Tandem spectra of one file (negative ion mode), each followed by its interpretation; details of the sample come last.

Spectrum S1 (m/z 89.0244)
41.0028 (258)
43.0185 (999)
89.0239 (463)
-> The ion is C3H5O3-. Eluted at 1.9 min. Collision energy 35.

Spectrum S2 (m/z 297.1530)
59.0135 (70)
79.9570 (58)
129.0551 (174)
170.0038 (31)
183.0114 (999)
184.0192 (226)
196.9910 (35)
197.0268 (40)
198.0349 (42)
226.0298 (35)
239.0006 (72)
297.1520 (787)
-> C16H25O3S-; most likely C16H26O3S as [M-H]-. No structure assigned. Class: Benzene and substituted derivatives. Eluted at 1.9 min. Collision energy 35.
Structure candidates for C16H26O3S [M-H]-, most likely first: 4-decan-3-ylbenzenesulfonic acid, CCCCCCCC(CC)c1ccc(S(=O)(=O)O)cc1 (0.11) | 4-decan-2-ylbenzenesulfonic acid, CCCCCCCCC(C)c1ccc(S(=O)(=O)O)cc1 (0.07) | 4-decylbenzenesulfonic acid, CCCCCCCCCCc1ccc(S(=O)(=O)O)cc1 (0.05) | 4-decan-5-ylbenzenesulfonic acid, CCCCCC(CCCC)c1ccc(S(=O)(=O)O)cc1 (0.04) | C10-LAS, CCCCCCC(CCC)c1ccc(S(=O)(=O)O)cc1 (0.04) | other (0.69)

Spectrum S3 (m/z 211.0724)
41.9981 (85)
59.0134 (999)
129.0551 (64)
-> C9H11N2O4-; most likely C9H12N2O4 as [M-H]-. No structure assigned. Eluted at 1.9 min. Collision energy 35.
Structure candidates for C9H12N2O4 [M-H]-, most likely first: 2-(6-methyl-2,4-dioxo-1H-pyrimidin-5-yl)ethyl acetate, CC(=O)OCCc1c(C)[nH]c(=O)[nH]c1=O (0.15) | other (0.85)

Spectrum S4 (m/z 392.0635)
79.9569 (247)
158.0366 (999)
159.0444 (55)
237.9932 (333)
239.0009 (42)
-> C18H18NO5S2-; most likely C18H19NO5S2 as [M-H]-. No structure assigned. Eluted at 2.0 min. Collision energy 35.
Structure candidates for C18H19NO5S2 [M-H]-, most likely first: CNCCC(Oc1cccc2c(OS(=O)(=O)O)cccc12)c1cccs1 (in silico) (0.15) | other (0.85)

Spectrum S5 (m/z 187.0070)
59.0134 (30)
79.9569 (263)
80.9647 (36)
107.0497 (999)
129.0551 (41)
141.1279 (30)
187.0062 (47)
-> C7H7O4S-; most likely C7H8O4S as [M-H]-. No structure assigned. Class: Organic sulfuric acids and derivatives. Eluted at 2.0 min. Collision energy 35.
Structure candidates for C7H8O4S [M-H]-, most likely first: p-Cresol sulfate, Cc1ccc(OS(=O)(=O)O)cc1 (0.47) | o-cresol sulfate, Cc1ccccc1OS(=O)(=O)O (0.05) | other (0.48)

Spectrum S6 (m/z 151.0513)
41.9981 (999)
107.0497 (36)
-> C7H7N2O2-; most likely C7H8N2O2 as [M-H]-. No structure assigned. Eluted at 2.0 min. Collision energy 35.

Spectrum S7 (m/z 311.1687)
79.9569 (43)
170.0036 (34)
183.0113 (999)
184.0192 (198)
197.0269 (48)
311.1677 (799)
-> C17H27O3S-; most likely C17H28O3S as [M-H]-. No structure assigned. Class: Benzene and substituted derivatives. Eluted at 2.0 min. Collision energy 35.
Structure candidates for C17H28O3S [M-H]-, most likely first: 4-undecan-3-ylbenzenesulfonic acid, CCCCCCCCC(CC)c1ccc(S(=O)(=O)O)cc1 (0.13) | 4-undecan-6-ylbenzenesulfonic acid, CCCCCC(CCCCC)c1ccc(S(=O)(=O)O)cc1 (0.11) | C11-LAS, CCCCCCC(CCCC)c1ccc(S(=O)(=O)O)cc1 (0.07) | 4-undecan-2-ylbenzenesulfonic acid, CCCCCCCCCC(C)c1ccc(S(=O)(=O)O)cc1 (0.07) | other (0.62)

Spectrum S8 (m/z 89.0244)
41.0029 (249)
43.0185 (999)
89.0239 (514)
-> The ion is C3H5O3-. Eluted at 2.0 min. Collision energy 35.

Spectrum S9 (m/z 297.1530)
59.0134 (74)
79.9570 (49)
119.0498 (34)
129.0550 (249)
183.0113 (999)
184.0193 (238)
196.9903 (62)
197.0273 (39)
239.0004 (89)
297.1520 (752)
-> C16H25O3S-; most likely C16H26O3S as [M-H]-. No structure assigned. Class: Benzene and substituted derivatives. Eluted at 2.0 min. Collision energy 35.
Structure candidates for C16H26O3S [M-H]-, most likely first: 4-decan-3-ylbenzenesulfonic acid, CCCCCCCC(CC)c1ccc(S(=O)(=O)O)cc1 (0.11) | 4-decan-2-ylbenzenesulfonic acid, CCCCCCCCC(C)c1ccc(S(=O)(=O)O)cc1 (0.07) | 4-decylbenzenesulfonic acid, CCCCCCCCCCc1ccc(S(=O)(=O)O)cc1 (0.05) | 4-decan-5-ylbenzenesulfonic acid, CCCCCC(CCCC)c1ccc(S(=O)(=O)O)cc1 (0.04) | C10-LAS, CCCCCCC(CCC)c1ccc(S(=O)(=O)O)cc1 (0.04) | other (0.69)

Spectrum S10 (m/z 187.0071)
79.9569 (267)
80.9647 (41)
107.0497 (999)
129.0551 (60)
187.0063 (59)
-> C7H7O4S-; most likely C7H8O4S as [M-H]-. No structure assigned. Class: Organic sulfuric acids and derivatives. Eluted at 2.0 min. Collision energy 35.
Structure candidates for C7H8O4S [M-H]-, most likely first: p-Cresol sulfate, Cc1ccc(OS(=O)(=O)O)cc1 (0.47) | o-cresol sulfate, Cc1ccccc1OS(=O)(=O)O (0.05) | other (0.48)

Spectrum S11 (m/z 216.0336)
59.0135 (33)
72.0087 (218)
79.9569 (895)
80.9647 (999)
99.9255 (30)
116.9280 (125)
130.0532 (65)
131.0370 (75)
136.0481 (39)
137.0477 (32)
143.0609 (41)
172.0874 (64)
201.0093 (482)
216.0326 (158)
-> C8H10NO4S-; most likely C8H11NO4S as [M-H]-. No structure assigned. Eluted at 2.1 min. Collision energy 35.

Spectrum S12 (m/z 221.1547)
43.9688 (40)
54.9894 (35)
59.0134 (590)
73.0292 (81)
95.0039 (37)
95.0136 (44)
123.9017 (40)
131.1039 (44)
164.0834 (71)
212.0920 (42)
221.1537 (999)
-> C14H21O2-; most likely C14H22O2 as [M-H]-. No structure assigned. Class: Benzene and substituted derivatives. Eluted at 2.1 min. Collision energy 35.
Structure candidates for C14H22O2 [M-H]-, most likely first: 2,5-Di-tert-butylhydroquinone, CC(C)(C)c1cc(O)c(C(C)(C)C)cc1O (0.33) | 2,6-Di-tert-butylhydroquinone, CC(C)(C)c1cc(O)cc(C(C)(C)C)c1O (0.14) | other (0.53)

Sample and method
Source: Homo sapiens
Acquired on: Thermo Orbitrap Fusion Lumos Tribrid
Preparation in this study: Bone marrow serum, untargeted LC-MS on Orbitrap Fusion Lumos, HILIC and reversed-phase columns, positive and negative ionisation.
Material: bone marrow serum
Method: HILIC negative
Time: day 28 after CAR T infusion
Treatment: CD19 CAR T cell therapy
Clinical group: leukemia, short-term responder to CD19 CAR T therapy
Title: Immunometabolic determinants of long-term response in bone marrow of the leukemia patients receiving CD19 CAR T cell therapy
